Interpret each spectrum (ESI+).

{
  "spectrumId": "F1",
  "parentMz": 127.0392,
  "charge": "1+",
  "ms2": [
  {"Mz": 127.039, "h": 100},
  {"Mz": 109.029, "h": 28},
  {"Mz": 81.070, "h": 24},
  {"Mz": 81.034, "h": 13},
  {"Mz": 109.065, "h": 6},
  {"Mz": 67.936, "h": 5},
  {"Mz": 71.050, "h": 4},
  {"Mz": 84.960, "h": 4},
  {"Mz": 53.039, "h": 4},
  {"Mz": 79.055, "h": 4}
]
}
Composition C6H7O3+; not identified further. Confidence 1.00. tR 2.1 min.
Peak formulas, by exact mass: 127.039 precursor | 109.029 C6H5O2+ (H2O lost) | 81.034 C5H5O+ (CH2O2 lost) | 71.050 C4H7O+ (C2O2 lost) | 53.039 C4H5+ (C2H2O3 lost)

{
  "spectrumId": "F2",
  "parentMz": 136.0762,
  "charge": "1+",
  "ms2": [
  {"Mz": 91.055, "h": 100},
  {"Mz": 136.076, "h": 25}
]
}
Composition C8H10NO+; not identified further. Confidence 1.00. tR 2.2 min.
Peak formulas, by exact mass: 136.076 precursor | 91.055 C7H7+ (CH3NO lost)

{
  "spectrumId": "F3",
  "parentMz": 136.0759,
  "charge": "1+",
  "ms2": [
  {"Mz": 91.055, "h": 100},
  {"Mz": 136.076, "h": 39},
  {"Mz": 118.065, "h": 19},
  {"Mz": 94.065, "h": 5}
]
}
Composition C8H10NO+; not identified further. Class: Benzene and substituted derivatives. Confidence 1.00. tR 2.4 min.
Peak formulas, by exact mass: 136.076 precursor | 118.065 C8H8N+ (H2O lost) | 94.065 C6H8N+ (C2H2O lost) | 91.055 C7H7+ (CH3NO lost)

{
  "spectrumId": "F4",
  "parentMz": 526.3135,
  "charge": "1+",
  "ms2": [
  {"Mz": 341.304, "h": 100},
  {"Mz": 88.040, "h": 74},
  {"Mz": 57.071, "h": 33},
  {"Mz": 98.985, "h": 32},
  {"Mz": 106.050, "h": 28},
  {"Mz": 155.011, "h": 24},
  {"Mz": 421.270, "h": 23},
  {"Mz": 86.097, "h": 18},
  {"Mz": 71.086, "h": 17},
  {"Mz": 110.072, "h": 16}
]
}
[M+H]+ of LPS 18:0, C24H48NO9P. Confidence 0.93. tR 2.6 min.
Peak formulas, by exact mass: 341.304 C21H41O3+ | 155.011 C3H8O5P+ | 106.050 C3H8NO3+ | 98.985 H4O4P+ | 88.040 C3H6NO2+ | 86.097 C5H12N+ | 71.086 C5H11+ | 57.071 C4H9+

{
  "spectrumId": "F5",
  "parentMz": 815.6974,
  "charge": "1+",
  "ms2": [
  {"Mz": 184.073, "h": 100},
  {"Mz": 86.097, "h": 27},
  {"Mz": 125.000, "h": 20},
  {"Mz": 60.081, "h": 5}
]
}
Fragments are those of a sphingomyelin. Mass fits SM 42:1;O2, C47H95N2O6P, as [M+H]+. tR 2.7 min.
Peak formulas, by exact mass: 184.073 C5H15NO4P+ | 125.000 C2H6O4P+ | 86.097 C5H12N+ | 60.081 C3H10N+

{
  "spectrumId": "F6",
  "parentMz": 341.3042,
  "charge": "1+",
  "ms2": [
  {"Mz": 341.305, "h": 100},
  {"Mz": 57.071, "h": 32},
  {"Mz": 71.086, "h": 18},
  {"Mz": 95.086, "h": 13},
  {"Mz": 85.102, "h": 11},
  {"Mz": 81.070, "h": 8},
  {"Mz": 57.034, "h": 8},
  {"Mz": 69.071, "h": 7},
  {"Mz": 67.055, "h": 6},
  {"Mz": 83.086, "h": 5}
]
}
The ion is best explained as C21H41O3+. tR 2.8 min.
Peak formulas, by exact mass: 341.305 precursor | 95.086 C7H11+ | 85.102 C6H13+ | 83.086 C6H11+ | 81.070 C6H9+ | 71.086 C5H11+ | 69.071 C5H9+ | 67.055 C5H7+ | 57.071 C4H9+ | 57.034 C3H5O+

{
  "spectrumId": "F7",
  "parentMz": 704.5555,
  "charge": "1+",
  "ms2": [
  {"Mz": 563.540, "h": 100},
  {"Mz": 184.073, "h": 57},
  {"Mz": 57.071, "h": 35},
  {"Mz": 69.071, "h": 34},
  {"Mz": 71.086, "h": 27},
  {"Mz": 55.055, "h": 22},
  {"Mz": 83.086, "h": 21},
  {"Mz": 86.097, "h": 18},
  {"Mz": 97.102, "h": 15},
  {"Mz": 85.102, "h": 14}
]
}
Composition C39H79NO7P+; not identified further. Class: Glycerophospholipids. Confidence 0.93. tR 2.8 min.
Peak formulas, by exact mass: 563.540 C37H71O3+ | 184.073 C5H15NO4P+ | 97.102 C7H13+ | 86.097 C5H12N+ | 85.102 C6H13+ | 83.086 C6H11+ | 71.086 C5H11+ | 69.071 C5H9+ | 57.071 C4H9+ | 55.055 C4H7+

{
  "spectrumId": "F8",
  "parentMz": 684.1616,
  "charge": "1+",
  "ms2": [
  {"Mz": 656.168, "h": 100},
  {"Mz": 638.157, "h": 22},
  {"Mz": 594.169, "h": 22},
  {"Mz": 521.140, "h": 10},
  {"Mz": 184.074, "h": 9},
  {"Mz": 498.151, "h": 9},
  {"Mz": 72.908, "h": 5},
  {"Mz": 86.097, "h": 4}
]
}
Unassigned. tR 2.9 min.

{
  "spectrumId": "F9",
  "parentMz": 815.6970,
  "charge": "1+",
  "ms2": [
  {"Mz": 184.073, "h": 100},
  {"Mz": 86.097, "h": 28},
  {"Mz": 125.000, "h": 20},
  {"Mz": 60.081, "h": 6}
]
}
SM 42:1;O2, C47H95N2O6P, [M+H]+; sphingomyelin by its class-specific fragments. tR 2.9 min.
Peak formulas, by exact mass: 184.073 C5H15NO4P+ | 125.000 C2H6O4P+ | 86.097 C5H12N+ | 60.081 C3H10N+

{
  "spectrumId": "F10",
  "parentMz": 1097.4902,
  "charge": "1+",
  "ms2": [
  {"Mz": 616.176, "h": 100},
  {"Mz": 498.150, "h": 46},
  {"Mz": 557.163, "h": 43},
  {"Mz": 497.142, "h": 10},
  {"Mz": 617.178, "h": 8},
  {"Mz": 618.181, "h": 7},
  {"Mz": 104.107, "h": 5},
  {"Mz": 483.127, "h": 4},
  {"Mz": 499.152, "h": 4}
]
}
No annotation. tR 2.9 min.

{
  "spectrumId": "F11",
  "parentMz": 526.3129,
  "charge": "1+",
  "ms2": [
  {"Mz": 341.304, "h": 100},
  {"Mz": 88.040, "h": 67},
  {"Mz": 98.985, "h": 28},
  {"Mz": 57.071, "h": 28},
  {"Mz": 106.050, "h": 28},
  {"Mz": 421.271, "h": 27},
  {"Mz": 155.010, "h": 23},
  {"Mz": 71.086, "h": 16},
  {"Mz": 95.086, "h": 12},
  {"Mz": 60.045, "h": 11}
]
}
[M+H]+ of LPS 18:0, C24H48NO9P. Confidence 0.95. tR 3.0 min.
Peak formulas, by exact mass: 421.271 C21H42O6P+ | 341.304 C21H41O3+ | 155.010 C3H8O5P+ | 106.050 C3H8NO3+ | 98.985 H4O4P+ | 95.086 C7H11+ | 88.040 C3H6NO2+ | 71.086 C5H11+ | 60.045 C2H6NO+ | 57.071 C4H9+

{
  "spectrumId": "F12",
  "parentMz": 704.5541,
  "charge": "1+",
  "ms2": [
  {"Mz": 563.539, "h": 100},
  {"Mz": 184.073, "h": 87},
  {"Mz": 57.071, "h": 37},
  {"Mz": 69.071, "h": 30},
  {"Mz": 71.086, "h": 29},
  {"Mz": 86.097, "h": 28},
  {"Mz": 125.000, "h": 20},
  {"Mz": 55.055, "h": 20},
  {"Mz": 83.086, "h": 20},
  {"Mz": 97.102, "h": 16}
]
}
Composition C39H79NO7P+; not identified further. Class: Glycerophospholipids. Confidence 0.93. tR 3.0 min.
Peak formulas, by exact mass: 563.539 C37H71O3+ | 184.073 C5H15NO4P+ | 125.000 C2H6O4P+ | 97.102 C7H13+ | 86.097 C5H12N+ | 83.086 C6H11+ | 71.086 C5H11+ | 69.071 C5H9+ | 57.071 C4H9+ | 55.055 C4H7+

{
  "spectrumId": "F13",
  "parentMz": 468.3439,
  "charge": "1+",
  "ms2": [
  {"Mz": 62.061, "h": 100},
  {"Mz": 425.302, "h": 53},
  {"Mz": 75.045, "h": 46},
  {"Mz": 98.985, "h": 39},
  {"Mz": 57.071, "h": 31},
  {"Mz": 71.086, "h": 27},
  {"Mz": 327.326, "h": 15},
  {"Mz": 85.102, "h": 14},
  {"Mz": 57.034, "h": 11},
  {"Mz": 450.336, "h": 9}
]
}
Composition C23H51NO6P+; not identified further. Confidence 1.00. tR 3.1 min.
Peak formulas, by exact mass: 450.336 C23H49NO5P+ (H2O lost) | 425.302 C21H46O6P+ (C2H5N lost) | 327.326 C21H43O2+ | 98.985 H4O4P+ | 85.102 C6H13+ | 75.045 C3H7O2+ | 71.086 C5H11+ | 62.061 C2H8NO+ | 57.071 C4H9+ | 57.034 C3H5O+

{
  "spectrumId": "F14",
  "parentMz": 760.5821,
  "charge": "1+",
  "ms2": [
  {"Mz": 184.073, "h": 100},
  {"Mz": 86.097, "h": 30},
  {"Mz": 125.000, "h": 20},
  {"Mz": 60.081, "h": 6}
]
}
[M+H]+ of PC 34:1, C42H82NO8P (rule-based lipid annotation). tR 3.1 min.
Peak formulas, by exact mass: 184.073 C5H15NO4P+ | 125.000 C2H6O4P+ | 86.097 C5H12N+ | 60.081 C3H10N+

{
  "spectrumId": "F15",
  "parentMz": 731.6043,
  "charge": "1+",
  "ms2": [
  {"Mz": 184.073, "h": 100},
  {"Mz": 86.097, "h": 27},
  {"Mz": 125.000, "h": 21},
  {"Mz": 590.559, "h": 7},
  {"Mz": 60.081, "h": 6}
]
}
SM 36:1;O2, C41H83N2O6P, [M+H]+; sphingomyelin by its class-specific fragments. tR 3.1 min.
Peak formulas, by exact mass: 184.073 C5H15NO4P+ | 125.000 C2H6O4P+ | 86.097 C5H12N+ | 60.081 C3H10N+

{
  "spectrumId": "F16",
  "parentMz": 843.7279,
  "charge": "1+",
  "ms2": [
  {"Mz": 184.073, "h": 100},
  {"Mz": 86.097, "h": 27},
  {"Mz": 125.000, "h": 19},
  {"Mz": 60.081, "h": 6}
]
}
Lipid: SM 44:1;O2 (C49H99N2O6P, [M+H]+). Only the total of carbons and double bonds is known. tR 3.1 min.
Peak formulas, by exact mass: 184.073 C5H15NO4P+ | 125.000 C2H6O4P+ | 86.097 C5H12N+ | 60.081 C3H10N+

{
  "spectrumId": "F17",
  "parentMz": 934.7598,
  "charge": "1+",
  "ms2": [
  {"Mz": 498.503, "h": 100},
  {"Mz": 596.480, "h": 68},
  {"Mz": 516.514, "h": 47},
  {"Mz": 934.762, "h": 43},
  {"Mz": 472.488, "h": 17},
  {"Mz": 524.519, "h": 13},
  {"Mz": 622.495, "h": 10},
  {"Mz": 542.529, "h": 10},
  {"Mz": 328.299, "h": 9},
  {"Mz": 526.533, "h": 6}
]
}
No confident match or formula. tR 3.1 min.

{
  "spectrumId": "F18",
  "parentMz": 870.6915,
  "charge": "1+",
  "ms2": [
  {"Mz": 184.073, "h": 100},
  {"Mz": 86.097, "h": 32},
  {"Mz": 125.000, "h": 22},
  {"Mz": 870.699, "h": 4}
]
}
Level 3: PC 42:2 | C50H96NO8P | [M+H]+. Sum composition; the individual chains are not resolved. tR 3.1 min.
Peak formulas, by exact mass: 870.699 precursor | 184.073 C5H15NO4P+ | 125.000 C2H6O4P+ | 86.097 C5H12N+

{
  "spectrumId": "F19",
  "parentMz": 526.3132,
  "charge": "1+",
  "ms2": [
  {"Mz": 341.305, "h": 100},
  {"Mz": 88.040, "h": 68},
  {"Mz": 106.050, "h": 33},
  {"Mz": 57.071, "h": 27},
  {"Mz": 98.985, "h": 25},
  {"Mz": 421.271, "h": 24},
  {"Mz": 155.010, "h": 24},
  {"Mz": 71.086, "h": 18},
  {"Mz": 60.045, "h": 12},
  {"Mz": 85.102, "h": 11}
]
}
[M+H]+ of LPS 18:0, C24H48NO9P. Confidence 0.95. tR 3.2 min.
Peak formulas, by exact mass: 421.271 C21H42O6P+ | 341.305 C21H41O3+ | 155.010 C3H8O5P+ | 106.050 C3H8NO3+ | 98.985 H4O4P+ | 88.040 C3H6NO2+ | 85.102 C6H13+ | 71.086 C5H11+ | 60.045 C2H6NO+ | 57.071 C4H9+

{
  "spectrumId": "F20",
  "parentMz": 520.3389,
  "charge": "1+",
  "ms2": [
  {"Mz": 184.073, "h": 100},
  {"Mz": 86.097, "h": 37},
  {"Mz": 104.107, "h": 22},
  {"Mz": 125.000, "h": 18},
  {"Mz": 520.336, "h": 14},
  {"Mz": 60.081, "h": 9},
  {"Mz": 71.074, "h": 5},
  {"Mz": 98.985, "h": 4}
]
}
LPC 18:2, C26H50NO7P, [M+H]+; lysophosphatidylcholine by its class-specific fragments. tR 3.2 min.
Peak formulas, by exact mass: 520.336 precursor | 184.073 C5H15NO4P+ | 125.000 C2H6O4P+ | 104.107 C5H14NO+ | 98.985 H4O4P+ | 86.097 C5H12N+ | 60.081 C3H10N+

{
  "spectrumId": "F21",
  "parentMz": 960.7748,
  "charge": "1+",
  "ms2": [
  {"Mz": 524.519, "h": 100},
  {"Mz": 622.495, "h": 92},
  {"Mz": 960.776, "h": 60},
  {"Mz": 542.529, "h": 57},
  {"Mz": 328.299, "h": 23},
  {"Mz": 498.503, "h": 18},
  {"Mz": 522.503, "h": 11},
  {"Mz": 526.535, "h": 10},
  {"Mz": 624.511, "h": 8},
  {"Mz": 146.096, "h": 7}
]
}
Unknown. tR 3.2 min.

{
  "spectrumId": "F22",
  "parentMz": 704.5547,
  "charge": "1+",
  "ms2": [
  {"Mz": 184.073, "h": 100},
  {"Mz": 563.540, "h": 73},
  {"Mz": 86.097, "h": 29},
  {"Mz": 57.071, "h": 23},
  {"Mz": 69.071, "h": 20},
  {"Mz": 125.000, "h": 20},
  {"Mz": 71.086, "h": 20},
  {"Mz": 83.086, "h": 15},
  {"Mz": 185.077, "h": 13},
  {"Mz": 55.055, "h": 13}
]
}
Composition C39H79NO7P+; not identified further. Confidence 0.93. tR 3.2 min.
Peak formulas, by exact mass: 563.540 C37H71O3+ | 184.073 C5H15NO4P+ | 125.000 C2H6O4P+ | 86.097 C5H12N+ | 83.086 C6H11+ | 71.086 C5H11+ | 69.071 C5H9+ | 57.071 C4H9+ | 55.055 C4H7+

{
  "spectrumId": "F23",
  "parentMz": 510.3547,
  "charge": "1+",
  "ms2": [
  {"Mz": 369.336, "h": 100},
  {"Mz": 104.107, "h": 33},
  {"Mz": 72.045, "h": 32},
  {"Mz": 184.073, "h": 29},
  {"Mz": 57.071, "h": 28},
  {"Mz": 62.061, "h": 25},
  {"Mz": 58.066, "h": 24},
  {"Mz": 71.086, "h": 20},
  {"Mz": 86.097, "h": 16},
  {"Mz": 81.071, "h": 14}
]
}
Composition C25H53NO7P+; not identified further. Class: Glycerophospholipids. Confidence 1.00. tR 3.2 min.
Peak formulas, by exact mass: 369.336 C23H45O3+ | 184.073 C5H15NO4P+ | 104.107 C5H14NO+ | 86.097 C5H12N+ | 81.071 C6H9+ | 72.045 C3H6NO+ | 71.086 C5H11+ | 62.061 C2H8NO+ | 58.066 C3H8N+ | 57.071 C4H9+

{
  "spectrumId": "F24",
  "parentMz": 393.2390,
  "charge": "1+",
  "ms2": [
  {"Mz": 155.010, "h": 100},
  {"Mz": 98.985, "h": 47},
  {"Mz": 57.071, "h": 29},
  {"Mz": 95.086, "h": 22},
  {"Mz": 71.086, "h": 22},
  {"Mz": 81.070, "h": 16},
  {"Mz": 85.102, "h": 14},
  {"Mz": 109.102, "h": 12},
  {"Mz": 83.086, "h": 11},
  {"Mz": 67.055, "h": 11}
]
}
Composition C19H38O6P+; not identified further. Class: Glycerophospholipids. Confidence 1.00. tR 3.2 min.
Peak formulas, by exact mass: 155.010 C3H8O5P+ | 109.102 C8H13+ | 98.985 H4O4P+ | 95.086 C7H11+ | 85.102 C6H13+ | 83.086 C6H11+ | 81.070 C6H9+ | 71.086 C5H11+ | 67.055 C5H7+ | 57.071 C4H9+
Structure candidates for C19H37O6P [M+H]+, most likely first: CPA(16:0/0:0), CCCCCCCCCCCCCCCC(=O)OCC1COP(=O)(O)O1: 0.30 | none of these: 0.70

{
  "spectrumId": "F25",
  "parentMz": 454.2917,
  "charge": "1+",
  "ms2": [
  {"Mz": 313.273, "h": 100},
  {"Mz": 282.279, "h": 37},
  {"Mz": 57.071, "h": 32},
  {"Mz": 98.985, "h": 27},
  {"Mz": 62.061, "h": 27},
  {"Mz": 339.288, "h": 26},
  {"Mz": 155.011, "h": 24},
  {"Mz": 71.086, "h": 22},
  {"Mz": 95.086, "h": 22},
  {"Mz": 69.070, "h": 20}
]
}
Composition C21H45NO7P+; not identified further. Confidence 0.99. tR 3.2 min.
Peak formulas, by exact mass: 313.273 C19H37O3+ | 155.011 C3H8O5P+ | 98.985 H4O4P+ | 95.086 C7H11+ | 71.086 C5H11+ | 69.070 C5H9+ | 62.061 C2H8NO+ | 57.071 C4H9+

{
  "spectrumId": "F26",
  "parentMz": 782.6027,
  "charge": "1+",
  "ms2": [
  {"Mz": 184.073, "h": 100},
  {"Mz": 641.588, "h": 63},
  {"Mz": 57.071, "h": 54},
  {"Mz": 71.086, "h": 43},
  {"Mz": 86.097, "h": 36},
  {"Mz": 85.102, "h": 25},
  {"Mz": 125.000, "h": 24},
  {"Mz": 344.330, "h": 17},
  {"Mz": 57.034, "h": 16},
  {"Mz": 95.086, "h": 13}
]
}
Ion formula probably C45H85NO7P+. This ion alone may not settle the call. Confidence 0.61. tR 3.2 min.
Peak formulas, by exact mass: 641.588 C43H77O3+ | 184.073 C5H15NO4P+ | 125.000 C2H6O4P+ | 95.086 C7H11+ | 86.097 C5H12N+ | 85.102 C6H13+ | 71.086 C5H11+ | 57.071 C4H9+ | 57.034 C3H5O+

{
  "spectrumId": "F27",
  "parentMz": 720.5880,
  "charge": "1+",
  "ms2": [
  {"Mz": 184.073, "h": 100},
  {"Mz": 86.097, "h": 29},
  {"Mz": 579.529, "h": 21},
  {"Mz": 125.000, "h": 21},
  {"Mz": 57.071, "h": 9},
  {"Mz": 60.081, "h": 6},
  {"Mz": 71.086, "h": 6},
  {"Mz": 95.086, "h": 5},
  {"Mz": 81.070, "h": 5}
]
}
Lipid: PC O-32:0 (C40H82NO7P, [M+H]+). tR 3.2 min.
Peak formulas, by exact mass: 184.073 C5H15NO4P+ | 125.000 C2H6O4P+ | 95.086 C7H11+ | 86.097 C5H12N+ | 81.070 C6H9+ | 71.086 C5H11+ | 60.081 C3H10N+ | 57.071 C4H9+

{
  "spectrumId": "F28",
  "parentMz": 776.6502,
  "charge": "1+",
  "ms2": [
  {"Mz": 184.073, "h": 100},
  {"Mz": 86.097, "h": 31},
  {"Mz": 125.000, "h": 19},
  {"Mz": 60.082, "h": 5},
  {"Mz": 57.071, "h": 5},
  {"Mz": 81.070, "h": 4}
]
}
[M+H]+ of PC O-36:0, C44H90NO7P (rule-based lipid annotation). tR 3.3 min.
Peak formulas, by exact mass: 184.073 C5H15NO4P+ | 125.000 C2H6O4P+ | 86.097 C5H12N+ | 81.070 C6H9+ | 60.082 C3H10N+ | 57.071 C4H9+

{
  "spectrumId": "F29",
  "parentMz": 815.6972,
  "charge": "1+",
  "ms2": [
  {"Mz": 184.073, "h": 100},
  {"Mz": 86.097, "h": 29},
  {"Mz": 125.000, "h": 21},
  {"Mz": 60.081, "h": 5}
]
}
Level 3: SM 42:1;O2 | C47H95N2O6P | [M+H]+. tR 3.3 min.
Peak formulas, by exact mass: 184.073 C5H15NO4P+ | 125.000 C2H6O4P+ | 86.097 C5H12N+ | 60.081 C3H10N+

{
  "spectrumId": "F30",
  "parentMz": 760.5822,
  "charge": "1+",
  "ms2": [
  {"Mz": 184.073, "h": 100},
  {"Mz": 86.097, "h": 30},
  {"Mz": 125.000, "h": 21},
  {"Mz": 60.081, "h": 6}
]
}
Level 3: PC 34:1 | C42H82NO8P | [M+H]+. tR 3.3 min.
Peak formulas, by exact mass: 184.073 C5H15NO4P+ | 125.000 C2H6O4P+ | 86.097 C5H12N+ | 60.081 C3H10N+

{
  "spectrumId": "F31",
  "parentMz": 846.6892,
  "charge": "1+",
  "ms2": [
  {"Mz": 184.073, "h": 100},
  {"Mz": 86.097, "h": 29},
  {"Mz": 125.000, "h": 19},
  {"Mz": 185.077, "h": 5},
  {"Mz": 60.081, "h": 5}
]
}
PC 40:0, C48H96NO8P, [M+H]+; phosphatidylcholine by its class-specific fragments. Sum composition; the individual chains are not resolved. tR 3.3 min.
Peak formulas, by exact mass: 184.073 C5H15NO4P+ | 125.000 C2H6O4P+ | 86.097 C5H12N+ | 60.081 C3H10N+

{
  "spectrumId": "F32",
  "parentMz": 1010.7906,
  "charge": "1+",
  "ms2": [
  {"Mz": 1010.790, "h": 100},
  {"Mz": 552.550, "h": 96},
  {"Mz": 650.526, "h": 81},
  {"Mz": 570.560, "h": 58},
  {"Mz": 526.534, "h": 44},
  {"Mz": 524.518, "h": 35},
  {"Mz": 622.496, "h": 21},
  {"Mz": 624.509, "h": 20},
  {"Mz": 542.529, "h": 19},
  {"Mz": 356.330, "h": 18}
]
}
Unassigned. tR 3.4 min.

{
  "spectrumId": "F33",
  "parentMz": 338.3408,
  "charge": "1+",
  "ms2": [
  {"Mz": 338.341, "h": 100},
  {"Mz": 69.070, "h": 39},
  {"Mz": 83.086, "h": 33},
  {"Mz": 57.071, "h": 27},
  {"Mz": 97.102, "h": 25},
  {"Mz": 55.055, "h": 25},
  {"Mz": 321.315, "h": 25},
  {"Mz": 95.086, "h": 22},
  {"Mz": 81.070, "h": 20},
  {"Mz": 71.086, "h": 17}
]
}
Composition C22H44NO+; not identified further. Class: Fatty Acyls. Confidence 1.00. tR 3.4 min.
Peak formulas, by exact mass: 338.341 precursor | 321.315 C22H41O+ (NH3 lost) | 97.102 C7H13+ | 95.086 C7H11+ | 83.086 C6H11+ | 81.070 C6H9+ | 71.086 C5H11+ | 69.070 C5H9+ | 57.071 C4H9+ | 55.055 C4H7+

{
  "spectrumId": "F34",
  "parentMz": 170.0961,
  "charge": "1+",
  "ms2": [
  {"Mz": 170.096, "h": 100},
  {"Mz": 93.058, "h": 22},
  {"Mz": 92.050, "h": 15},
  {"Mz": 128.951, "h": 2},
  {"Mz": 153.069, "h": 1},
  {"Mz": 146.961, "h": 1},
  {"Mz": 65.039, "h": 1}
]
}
Composition C12H12N+; not identified further. Class: Benzene and substituted derivatives. Confidence 1.00. tR 3.4 min.
Peak formulas, by exact mass: 170.096 precursor | 93.058 C6H7N+• | 92.050 C6H6N+ (C6H6 lost) | 65.039 C5H5+

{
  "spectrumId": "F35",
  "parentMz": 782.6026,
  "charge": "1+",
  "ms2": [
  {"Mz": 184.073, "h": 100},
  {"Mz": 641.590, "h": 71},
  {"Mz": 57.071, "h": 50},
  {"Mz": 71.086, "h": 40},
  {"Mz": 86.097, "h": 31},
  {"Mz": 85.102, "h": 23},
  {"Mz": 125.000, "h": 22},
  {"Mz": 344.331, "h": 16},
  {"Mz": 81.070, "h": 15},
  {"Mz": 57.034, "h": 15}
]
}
Ion formula probably C45H85NO7P+. This ion alone may not settle the call. Confidence 0.67. tR 3.4 min.
Peak formulas, by exact mass: 641.590 C43H77O3+ | 344.331 C24H42N+ | 184.073 C5H15NO4P+ | 125.000 C2H6O4P+ | 86.097 C5H12N+ | 85.102 C6H13+ | 81.070 C6H9+ | 71.086 C5H11+ | 57.071 C4H9+ | 57.034 C3H5O+

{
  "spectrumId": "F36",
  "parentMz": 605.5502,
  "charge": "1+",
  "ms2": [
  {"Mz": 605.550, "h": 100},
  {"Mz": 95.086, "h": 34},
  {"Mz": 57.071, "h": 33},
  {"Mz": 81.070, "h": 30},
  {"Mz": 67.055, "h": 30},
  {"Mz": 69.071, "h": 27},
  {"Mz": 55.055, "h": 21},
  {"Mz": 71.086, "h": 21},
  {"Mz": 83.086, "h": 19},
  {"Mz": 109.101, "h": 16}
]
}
C39H73O4+; most likely C39H74O5 as [M+H-H2O]+. No structure assigned. Class: Glycerolipids. Confidence 0.95. tR 3.4 min.
Peak formulas, by exact mass: 605.550 precursor | 109.101 C8H13+ | 95.086 C7H11+ | 83.086 C6H11+ | 81.070 C6H9+ | 71.086 C5H11+ | 69.071 C5H9+ | 67.055 C5H7+ | 57.071 C4H9+ | 55.055 C4H7+

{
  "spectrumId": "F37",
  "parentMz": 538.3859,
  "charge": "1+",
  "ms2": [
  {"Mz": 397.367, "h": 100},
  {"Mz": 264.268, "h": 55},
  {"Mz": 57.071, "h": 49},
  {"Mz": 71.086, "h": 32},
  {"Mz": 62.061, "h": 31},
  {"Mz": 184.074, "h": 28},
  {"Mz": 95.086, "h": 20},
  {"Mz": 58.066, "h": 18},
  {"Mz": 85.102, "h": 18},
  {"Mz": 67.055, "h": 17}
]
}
Composition C27H57NO7P+; not identified further. Class: Glycerophospholipids. Confidence 0.99. tR 3.4 min.
Peak formulas, by exact mass: 397.367 C25H49O3+ | 264.268 C18H34N+ | 184.074 C5H15NO4P+ | 95.086 C7H11+ | 85.102 C6H13+ | 71.086 C5H11+ | 67.055 C5H7+ | 62.061 C2H8NO+ | 58.066 C3H8N+ | 57.071 C4H9+

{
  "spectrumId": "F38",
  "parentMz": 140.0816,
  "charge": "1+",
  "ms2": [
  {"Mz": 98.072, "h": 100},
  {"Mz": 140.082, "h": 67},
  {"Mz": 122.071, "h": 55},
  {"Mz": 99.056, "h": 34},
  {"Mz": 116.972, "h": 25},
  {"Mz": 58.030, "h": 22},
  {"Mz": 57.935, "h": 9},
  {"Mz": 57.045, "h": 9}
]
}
Composition C6H10N3O+; not identified further. Confidence 0.99. tR 3.4 min.
Peak formulas, by exact mass: 140.082 precursor | 122.071 C6H8N3+ (H2O lost) | 99.056 C4H7N2O+ (C2H3N lost) | 98.072 C4H8N3+ (C2H2O lost) | 58.030 C2H4NO+ (C4H6N2 lost) | 57.045 C2H5N2+ (C4H5NO lost)

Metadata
MS platform: Q Exactive Plus
Sample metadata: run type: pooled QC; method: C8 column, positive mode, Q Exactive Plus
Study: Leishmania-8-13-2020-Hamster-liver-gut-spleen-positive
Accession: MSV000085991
